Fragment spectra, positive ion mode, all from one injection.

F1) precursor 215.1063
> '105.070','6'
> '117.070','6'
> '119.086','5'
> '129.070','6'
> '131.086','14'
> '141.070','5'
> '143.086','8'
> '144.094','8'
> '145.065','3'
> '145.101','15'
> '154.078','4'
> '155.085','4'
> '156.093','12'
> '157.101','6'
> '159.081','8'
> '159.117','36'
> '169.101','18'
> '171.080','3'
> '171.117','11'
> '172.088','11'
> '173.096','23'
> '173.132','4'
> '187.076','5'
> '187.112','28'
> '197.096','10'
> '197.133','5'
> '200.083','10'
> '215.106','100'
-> Main product ions: 187.112 C13H15O+, 159.117 C12H15+. The ion is C14H15O2+. (p = 1.00). Retention 6.6 min.

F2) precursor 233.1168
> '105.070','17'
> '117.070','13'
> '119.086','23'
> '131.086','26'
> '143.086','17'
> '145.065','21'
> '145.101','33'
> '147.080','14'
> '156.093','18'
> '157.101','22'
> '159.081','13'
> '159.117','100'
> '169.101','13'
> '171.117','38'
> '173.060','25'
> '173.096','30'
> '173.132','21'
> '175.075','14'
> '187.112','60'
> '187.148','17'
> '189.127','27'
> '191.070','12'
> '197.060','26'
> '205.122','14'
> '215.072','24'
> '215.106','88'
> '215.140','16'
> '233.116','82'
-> Unknown. Retention 6.6 min.

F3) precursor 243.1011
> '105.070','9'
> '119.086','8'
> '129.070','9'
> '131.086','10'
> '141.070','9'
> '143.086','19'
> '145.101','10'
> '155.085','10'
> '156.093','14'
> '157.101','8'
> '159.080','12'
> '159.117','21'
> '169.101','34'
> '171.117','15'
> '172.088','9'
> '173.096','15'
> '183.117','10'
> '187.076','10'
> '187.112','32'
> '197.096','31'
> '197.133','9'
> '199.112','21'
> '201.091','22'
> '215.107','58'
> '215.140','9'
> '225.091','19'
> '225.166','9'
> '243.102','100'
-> Assigned ions: 215.107 C14H15O2+, 201.091 C13H13O2+, 199.112 C14H15O+, 197.096 C14H13O+, 187.112 C13H15O+, 169.101 C13H13+. The ion is C15H15O3+. (p = 1.00). Retention 6.6 min.

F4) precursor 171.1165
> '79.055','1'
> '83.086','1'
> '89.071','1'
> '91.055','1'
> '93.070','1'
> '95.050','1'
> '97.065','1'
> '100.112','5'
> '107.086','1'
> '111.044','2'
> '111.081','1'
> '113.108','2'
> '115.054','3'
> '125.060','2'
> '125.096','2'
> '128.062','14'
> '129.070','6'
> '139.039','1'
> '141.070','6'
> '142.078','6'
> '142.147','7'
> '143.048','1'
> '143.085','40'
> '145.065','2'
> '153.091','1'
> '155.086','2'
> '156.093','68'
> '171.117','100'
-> Main product ions: 143.085 C11H11+, 141.070 C11H9+, 129.070 C10H9+. The ion is C13H15+. (p = 0.99) Co-elutes with F2, which gives this ion as a fragment: possibly formed in the source. Retention 6.7 min.

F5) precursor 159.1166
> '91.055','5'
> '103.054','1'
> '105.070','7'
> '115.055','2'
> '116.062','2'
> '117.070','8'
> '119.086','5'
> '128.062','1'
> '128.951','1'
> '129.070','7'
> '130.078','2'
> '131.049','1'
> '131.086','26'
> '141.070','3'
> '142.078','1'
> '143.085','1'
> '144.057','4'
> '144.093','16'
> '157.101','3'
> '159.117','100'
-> Fragments: 131.086 C10H11+, 117.070 C9H9+. The ion is C12H15+. (p = 1.00). Retention 6.7 min.

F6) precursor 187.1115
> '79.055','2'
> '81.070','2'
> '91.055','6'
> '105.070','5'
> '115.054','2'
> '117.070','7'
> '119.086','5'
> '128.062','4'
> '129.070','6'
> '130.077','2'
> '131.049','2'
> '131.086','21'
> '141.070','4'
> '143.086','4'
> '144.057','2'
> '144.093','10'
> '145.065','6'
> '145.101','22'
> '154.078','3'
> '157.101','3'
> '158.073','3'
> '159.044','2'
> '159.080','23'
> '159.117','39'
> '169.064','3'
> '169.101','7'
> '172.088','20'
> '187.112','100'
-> Fragments: 159.117 C12H15+, 159.080 C11H11O+, 145.101 C11H13+, 131.086 C10H11+. The ion is C13H15O+. (p = 0.99) Possibly an in-source product of F1. Retention 6.7 min.

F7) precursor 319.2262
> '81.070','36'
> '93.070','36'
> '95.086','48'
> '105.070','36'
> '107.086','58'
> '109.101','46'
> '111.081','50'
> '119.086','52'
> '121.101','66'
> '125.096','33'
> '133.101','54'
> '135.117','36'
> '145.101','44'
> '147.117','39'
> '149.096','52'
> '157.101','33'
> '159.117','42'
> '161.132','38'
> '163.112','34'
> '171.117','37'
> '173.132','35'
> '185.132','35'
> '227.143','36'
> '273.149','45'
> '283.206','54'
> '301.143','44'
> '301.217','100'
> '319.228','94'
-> Fragment formulas: 301.217 C20H29O2+, 121.101 C9H13+, 107.086 C8H11+. The ion is C20H31O3+. (p = 1.00). Retention 6.7 min.

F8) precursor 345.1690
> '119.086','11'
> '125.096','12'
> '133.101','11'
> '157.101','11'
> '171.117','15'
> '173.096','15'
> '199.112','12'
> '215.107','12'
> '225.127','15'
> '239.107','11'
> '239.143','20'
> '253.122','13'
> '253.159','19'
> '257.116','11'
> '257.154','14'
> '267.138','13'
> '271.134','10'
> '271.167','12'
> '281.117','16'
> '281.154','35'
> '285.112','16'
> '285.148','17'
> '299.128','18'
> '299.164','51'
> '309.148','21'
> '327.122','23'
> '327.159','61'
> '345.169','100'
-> Fragment formulas: 327.159 C20H23O4+, 309.148 C20H21O3+, 299.164 C19H23O3+, 281.154 C19H21O2+. The ion is C20H25O5+. (p = 1.00). Retention 6.7 min.

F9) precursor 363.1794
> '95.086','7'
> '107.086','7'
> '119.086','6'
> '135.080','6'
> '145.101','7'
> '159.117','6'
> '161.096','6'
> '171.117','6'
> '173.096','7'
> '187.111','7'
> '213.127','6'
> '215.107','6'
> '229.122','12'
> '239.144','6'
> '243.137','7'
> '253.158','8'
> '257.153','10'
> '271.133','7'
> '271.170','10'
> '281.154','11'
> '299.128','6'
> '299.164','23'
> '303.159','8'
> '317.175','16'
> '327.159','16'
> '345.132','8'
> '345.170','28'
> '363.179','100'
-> No annotation. Retention 6.7 min.

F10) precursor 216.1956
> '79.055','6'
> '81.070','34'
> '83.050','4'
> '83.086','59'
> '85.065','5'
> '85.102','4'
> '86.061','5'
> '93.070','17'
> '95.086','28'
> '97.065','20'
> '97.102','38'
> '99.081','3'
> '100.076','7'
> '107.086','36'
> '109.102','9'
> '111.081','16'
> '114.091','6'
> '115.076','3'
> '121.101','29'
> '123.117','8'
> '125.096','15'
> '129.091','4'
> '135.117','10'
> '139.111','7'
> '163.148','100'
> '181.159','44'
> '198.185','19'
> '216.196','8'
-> Peaks explained: 181.159 C12H21O+, 163.148 C12H19+, 97.102 C7H13+, 83.086 C6H11+. The ion is C12H26NO2+. (p = 1.00). Retention 6.7 min.

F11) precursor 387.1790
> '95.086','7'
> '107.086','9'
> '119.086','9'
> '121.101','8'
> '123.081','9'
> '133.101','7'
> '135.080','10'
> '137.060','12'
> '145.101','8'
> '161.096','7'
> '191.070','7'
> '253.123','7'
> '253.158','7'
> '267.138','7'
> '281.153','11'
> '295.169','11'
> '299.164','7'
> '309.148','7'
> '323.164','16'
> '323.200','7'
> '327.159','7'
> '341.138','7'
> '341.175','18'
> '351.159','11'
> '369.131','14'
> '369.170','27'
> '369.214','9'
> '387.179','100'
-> Fragment formulas: 369.170 C22H25O5+, 351.159 C22H23O4+, 341.175 C21H25O4+, 323.164 C21H23O3+, 281.153 C19H21O2+, 137.060 C8H9O2+. The ion is C22H27O6+. (p = 0.99). Retention 6.8 min.

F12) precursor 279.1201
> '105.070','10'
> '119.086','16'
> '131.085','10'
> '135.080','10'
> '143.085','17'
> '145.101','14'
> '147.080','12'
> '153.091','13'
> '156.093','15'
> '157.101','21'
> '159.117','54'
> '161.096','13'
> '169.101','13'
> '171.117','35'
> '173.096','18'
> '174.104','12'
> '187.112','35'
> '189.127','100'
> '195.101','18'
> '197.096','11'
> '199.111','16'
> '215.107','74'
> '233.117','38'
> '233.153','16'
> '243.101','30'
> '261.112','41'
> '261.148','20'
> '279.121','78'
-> The ion is C13H20NaO5+. This ion alone may not settle the call. (p = 0.90). Retention 6.8 min.

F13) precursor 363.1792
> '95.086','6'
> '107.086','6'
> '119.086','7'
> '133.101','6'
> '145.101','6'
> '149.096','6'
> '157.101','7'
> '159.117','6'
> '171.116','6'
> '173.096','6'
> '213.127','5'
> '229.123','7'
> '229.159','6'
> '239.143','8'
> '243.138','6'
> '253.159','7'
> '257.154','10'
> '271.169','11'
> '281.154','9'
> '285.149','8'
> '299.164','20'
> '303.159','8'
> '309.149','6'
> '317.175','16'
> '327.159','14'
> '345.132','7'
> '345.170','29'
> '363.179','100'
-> Fragment formulas: 345.170 C20H25O5+, 327.159 C20H23O4+, 317.175 C19H25O4+, 299.164 C19H23O3+, 271.169 C18H23O2+, 257.154 C17H21O2+. Likely formula C20H26O6 ([M+H]+, ion C20H27O6+). (p = 0.92). Retention 6.8 min.

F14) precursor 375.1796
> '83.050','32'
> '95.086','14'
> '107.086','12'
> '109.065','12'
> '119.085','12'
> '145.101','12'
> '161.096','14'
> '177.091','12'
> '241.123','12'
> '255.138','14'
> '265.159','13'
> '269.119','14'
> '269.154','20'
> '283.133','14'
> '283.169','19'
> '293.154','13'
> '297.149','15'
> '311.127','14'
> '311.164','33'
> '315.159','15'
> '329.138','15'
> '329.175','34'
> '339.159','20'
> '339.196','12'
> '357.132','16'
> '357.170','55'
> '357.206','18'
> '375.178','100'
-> Unassigned. Retention 6.8 min.

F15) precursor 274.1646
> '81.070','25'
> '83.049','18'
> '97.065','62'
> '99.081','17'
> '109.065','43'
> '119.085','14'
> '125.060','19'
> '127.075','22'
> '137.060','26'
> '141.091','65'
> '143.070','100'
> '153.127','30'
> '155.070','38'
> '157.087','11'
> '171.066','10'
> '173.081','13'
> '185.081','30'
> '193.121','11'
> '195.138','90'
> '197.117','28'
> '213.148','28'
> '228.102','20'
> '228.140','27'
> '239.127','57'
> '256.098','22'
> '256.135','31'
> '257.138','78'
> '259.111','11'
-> Main product ions: 257.138 C13H21O5+, 239.127 C13H19O4+, 195.138 C12H19O2+, 143.070 C7H11O3+, 141.091 C8H13O2+, 97.065 C6H9O+. The ion is C13H24NO5+. (p = 1.00). Retention 6.8 min.

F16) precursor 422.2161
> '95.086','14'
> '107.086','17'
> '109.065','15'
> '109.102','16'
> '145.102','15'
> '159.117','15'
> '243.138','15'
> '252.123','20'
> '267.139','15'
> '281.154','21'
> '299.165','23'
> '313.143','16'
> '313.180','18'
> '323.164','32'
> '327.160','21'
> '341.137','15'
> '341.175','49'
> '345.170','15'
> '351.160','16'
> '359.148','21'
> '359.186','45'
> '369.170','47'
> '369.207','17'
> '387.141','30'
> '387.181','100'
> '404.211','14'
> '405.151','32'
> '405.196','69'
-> Main product ions: 387.181 C22H27O6+, 369.170 C22H25O5+, 341.175 C21H25O4+. Likely formula C22H28O7 ([M+NH4]+, ion C22H32NO7+). (p = 0.94). Retention 6.9 min.

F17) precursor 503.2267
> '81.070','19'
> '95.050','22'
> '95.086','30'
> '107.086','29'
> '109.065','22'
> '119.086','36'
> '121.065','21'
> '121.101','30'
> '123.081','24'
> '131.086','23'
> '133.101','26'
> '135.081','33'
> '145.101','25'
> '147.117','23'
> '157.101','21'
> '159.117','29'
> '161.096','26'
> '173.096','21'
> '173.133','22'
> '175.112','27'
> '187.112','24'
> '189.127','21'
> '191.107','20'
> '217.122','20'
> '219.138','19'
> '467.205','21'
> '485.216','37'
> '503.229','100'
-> Main product ions: 485.216 C27H33O8+, 121.101 C9H13+, 119.086 C9H11+. The ion is C27H35O9+. (p = 1.00). Retention 6.9 min.

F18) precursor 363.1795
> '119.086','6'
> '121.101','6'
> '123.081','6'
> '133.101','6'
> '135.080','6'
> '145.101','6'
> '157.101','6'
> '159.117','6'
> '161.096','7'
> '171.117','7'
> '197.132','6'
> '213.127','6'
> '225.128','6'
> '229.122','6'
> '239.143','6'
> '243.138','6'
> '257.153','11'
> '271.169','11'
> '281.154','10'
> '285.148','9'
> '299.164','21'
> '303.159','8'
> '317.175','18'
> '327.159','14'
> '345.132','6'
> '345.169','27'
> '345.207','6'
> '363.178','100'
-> Unknown. Retention 6.9 min.

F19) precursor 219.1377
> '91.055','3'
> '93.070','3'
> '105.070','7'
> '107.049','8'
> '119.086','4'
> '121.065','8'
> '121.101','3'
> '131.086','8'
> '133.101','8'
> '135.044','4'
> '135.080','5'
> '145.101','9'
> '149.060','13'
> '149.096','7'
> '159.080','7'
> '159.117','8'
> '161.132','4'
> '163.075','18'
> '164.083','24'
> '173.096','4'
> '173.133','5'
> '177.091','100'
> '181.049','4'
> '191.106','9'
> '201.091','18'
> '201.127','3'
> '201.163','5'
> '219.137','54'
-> Peaks explained: 191.106 C12H15O2+, 177.091 C11H13O2+, 163.075 C10H11O2+, 149.060 C9H9O2+. The ion is C14H19O2+. (p = 0.99) Possibly an in-source product of F17. Retention 6.9 min.

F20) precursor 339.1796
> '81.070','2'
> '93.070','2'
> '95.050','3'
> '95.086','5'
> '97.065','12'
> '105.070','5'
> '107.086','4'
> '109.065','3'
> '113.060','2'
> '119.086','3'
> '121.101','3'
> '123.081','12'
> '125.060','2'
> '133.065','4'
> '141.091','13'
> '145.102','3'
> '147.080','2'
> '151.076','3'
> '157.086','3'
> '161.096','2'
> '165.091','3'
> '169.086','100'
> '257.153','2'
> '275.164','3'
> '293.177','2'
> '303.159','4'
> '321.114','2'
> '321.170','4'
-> Peaks explained: 169.086 C9H13O3+, 141.091 C8H13O2+, 123.081 C8H11O+. Likely formula C18H26O6 ([M+H]+, ion C18H27O6+). (p = 0.83). Retention 6.9 min.

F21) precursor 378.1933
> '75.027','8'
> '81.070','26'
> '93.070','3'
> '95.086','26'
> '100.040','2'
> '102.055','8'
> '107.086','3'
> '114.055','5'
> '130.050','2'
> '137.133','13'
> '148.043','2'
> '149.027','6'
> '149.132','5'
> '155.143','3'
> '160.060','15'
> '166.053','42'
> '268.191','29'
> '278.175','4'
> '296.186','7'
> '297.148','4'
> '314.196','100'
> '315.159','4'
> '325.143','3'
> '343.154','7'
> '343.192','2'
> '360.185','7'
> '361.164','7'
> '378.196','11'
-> Assigned ions: 314.196 C16H28NO5+, 268.191 C15H26NO3+, 166.053 C5H12NO3S+. Likely formula C17H31NO6S ([M+H]+, ion C17H32NO6S+). (p = 0.92). Retention 7.0 min.

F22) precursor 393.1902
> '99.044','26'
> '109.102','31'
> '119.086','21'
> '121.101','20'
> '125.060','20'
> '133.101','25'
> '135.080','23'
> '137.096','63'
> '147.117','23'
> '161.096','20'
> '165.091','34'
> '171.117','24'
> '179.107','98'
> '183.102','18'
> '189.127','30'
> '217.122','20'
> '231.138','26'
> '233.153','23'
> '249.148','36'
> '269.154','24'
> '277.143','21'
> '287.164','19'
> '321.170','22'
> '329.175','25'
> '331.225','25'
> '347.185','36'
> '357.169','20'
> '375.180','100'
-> Assigned ions: 375.180 C21H27O6+, 347.185 C20H27O5+, 179.107 C11H15O2+, 137.096 C9H13O+. Likely formula C21H28O7 ([M+H]+, ion C21H29O7+). (p = 0.79). Retention 7.0 min.

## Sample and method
Source given for the study: environmental samples
MS platform: Q Exactive
Preparation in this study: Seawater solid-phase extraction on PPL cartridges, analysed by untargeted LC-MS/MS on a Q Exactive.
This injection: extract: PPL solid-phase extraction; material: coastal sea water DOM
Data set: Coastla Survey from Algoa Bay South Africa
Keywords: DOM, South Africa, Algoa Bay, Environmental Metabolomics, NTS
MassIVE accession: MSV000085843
